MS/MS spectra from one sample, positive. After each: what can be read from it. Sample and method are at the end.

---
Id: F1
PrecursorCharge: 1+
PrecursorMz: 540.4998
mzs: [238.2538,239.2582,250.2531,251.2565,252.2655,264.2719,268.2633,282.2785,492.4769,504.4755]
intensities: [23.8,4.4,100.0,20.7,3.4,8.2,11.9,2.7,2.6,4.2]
annotation: ["C16H32N+",null,"C17H32N+",null,null,null,"C17H34NO+",null,null,"C33H62NO2+ (loss of 2 H2O)"]
Annotation: Ion formula C33H66NO4+; adduct and structure open. Eluted at 594 s.

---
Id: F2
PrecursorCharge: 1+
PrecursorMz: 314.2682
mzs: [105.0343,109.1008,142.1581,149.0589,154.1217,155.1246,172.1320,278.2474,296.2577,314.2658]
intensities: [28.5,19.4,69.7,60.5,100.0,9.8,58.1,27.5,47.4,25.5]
annotation: ["C7H5O+","C8H13+","C9H20N+",null,"C9H16NO+",null,"C9H18NO2+","C18H32NO+ (loss of 2 H2O)","C18H34NO2+ (loss of H2O)","precursor"]
Annotation: Ion formula C18H36NO3+; adduct and structure open. Eluted at 280 s.

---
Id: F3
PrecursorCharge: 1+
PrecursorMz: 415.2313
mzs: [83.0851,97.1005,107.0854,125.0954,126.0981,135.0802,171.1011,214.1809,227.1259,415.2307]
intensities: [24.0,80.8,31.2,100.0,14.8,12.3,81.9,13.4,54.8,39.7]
annotation: ["C6H11+","C7H13+","C8H11+","C8H13O+",null,"C9H11O+","C9H15O3+",null,"C12H19O4+",null]
Annotation: Ion formula C21H35O8+; adduct and structure open. Eluted at 281 s.

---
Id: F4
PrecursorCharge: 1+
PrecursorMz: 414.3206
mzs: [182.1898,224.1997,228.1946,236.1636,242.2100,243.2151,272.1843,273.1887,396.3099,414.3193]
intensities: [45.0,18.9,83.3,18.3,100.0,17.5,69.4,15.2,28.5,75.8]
annotation: ["C12H24N+","C14H26NO+","C13H26NO2+",null,"C14H28NO2+",null,"C14H26NO4+",null,"C23H42NO4+ (loss of H2O)","precursor"]
Annotation: Ion formula C23H44NO5+; adduct and structure open. Eluted at 290 s.

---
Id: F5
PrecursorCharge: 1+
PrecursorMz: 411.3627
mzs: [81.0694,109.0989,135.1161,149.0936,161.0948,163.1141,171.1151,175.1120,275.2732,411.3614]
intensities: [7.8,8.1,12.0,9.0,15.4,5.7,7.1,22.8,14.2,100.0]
annotation: ["C6H9+",null,"C10H15+",null,"C11H13O+",null,"C13H15+","C12H15O+","C20H35+","precursor"]
Annotation: Ion formula C29H47O+; adduct and structure open. Class: Steroids and steroid derivatives. Eluted at 619 s.
Possible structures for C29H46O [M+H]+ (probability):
Stigmasta-4,6-dien-3-one, CCC(CCC(C)C1CCC2C3C=CC4=CC(=O)CCC4(C)C3CCC12C)C(C)C, p=36%
Stigmasta-3,5-dien-7-one, CCC(CCC(C)C1CCC2C3C(=O)C=C4C=CCCC4(C)C3CCC12C)C(C)C, p=6%
other, p=58%

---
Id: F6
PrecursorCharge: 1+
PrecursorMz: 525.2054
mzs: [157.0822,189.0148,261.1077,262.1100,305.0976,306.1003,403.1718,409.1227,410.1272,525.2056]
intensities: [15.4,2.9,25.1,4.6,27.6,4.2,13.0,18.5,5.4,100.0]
annotation: ["C6H14NaO3+","C8H6NaO4+","C13H18NaO4+",null,"C14H18NaO6+",null,null,"C21H22NaO7+",null,"precursor"]
Annotation: C27H34NaO9+; most likely C27H34O9 as [M+Na]+. No structure assigned. Class: Benzene and substituted derivatives. Eluted at 359 s.

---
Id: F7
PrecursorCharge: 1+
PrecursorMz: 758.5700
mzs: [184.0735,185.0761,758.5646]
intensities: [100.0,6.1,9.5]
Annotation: phosphatidylcholine; PC 34:2; C42H80NO8P; [M+H]+. Eluted at 541 s.

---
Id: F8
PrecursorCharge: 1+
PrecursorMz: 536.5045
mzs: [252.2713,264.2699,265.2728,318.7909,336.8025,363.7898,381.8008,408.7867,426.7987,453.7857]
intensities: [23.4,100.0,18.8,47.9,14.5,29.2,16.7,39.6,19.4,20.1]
annotation: [null,"C18H34N+",null,null,null,null,null,null,null,null]
Annotation: Level 3: Cer 18:1;O2/16:1 | C34H65NO3 | [M+H]+. Double-bond positions are not determined. Eluted at 613 s.

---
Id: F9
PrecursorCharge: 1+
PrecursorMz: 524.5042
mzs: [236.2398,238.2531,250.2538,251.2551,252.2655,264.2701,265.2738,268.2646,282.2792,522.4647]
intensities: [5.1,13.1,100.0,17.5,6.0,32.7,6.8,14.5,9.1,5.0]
annotation: [null,"C16H32N+","C17H32N+",null,"C17H34N+","C18H34N+",null,"C17H34NO+","C18H36NO+",null]
Annotation: Fragments are those of a ceramide. Mass fits Cer 33:1;O2, C33H65NO3, as [M+H]+. Sum composition; the individual chains are not resolved. Eluted at 618 s.

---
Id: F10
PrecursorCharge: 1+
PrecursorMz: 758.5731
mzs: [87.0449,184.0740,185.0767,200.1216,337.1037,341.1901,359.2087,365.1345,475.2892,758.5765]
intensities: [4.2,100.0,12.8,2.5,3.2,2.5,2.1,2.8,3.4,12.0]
annotation: ["C4H7O2+",null,null,null,null,null,null,null,null,"precursor"]
Annotation: Fragments are those of a phosphatidylcholine. Mass fits PC 34:2, C42H80NO8P, as [M+H]+. Sum composition; the individual chains are not resolved. Eluted at 566 s.

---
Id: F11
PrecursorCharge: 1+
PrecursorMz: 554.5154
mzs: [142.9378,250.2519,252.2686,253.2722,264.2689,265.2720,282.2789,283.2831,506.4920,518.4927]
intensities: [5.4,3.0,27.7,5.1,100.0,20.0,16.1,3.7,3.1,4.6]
annotation: [null,null,"C17H34N+",null,"C18H34N+",null,"C18H36NO+",null,null,"C34H64NO2+ (loss of 2 H2O)"]
Annotation: C34H68NO4+; most likely C34H67NO4 as [M+H]+. No structure assigned. Class: Sphingolipids. Eluted at 611 s.

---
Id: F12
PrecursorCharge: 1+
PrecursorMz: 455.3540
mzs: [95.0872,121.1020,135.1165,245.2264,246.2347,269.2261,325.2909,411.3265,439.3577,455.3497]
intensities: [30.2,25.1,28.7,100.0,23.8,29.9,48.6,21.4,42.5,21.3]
annotation: ["C7H11+","C9H13+","C10H15+","C18H29+",null,"C20H29+","C24H37+","C28H43O2+ (loss of C2H4O)",null,"precursor"]
Annotation: Ion formula C30H47O3+; adduct and structure open. Eluted at 452 s.

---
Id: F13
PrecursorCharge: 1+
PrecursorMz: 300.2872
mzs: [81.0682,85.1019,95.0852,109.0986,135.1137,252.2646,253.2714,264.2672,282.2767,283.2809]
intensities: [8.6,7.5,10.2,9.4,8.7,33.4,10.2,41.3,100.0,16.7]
annotation: ["C6H9+","C6H13+","C7H11+",null,null,null,null,"C18H34N+ (loss of 2 H2O)","C18H36NO+ (loss of H2O)",null]
Annotation: C18H37NO2, seen as [M+H]+: SPB 18:1;O2. (sphingoid base). Eluted at 350 s.

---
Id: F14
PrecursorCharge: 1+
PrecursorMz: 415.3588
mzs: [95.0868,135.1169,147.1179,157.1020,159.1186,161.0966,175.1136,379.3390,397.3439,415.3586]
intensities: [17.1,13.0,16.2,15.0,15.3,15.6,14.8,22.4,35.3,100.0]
annotation: ["C7H11+","C10H15+","C11H15+","C12H13+",null,"C11H13O+",null,"C28H43+ (loss of 2 H2O)","C28H45O+ (loss of H2O)","precursor"]
Annotation: Best ion formula, uncertain: C28H47O2+. Class: Steroids and steroid derivatives. Eluted at 529 s.
Possible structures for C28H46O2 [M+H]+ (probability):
CC(C)C(C)C(O)CC(C)C1CCC2C3=CC=C4CC(O)CCC4(C)C3CCC21C, p=14%
Ergosta-5,24(28)-diene-3,7-diol, C=C(CCC(C)C1CCC2C3C(O)C=C4CC(O)CCC4(C)C3CCC12C)C(C)C, p=11%
CC(C)C(C)CC(O)C(C)C1CCC2C3=CC=C4CC(O)CCC4(C)C3CCC21C, p=8%
other, p=67%

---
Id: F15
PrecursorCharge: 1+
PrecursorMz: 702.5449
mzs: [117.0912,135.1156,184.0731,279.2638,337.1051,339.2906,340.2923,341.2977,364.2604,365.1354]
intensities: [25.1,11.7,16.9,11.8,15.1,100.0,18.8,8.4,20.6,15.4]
annotation: ["C6H13O2+","C10H15+",null,null,null,"C21H39O3+",null,null,null,null]
Annotation: Ion formula C39H77NO7P+; adduct and structure open. Class: Glycerophospholipids. Eluted at 551 s.

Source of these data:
Sample origin: Homo sapiens
Instrument: maXis
Material: rectal swab
Treatment: before probiotic supplement
Method: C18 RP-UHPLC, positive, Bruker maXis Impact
Clinical group: pregnant
Data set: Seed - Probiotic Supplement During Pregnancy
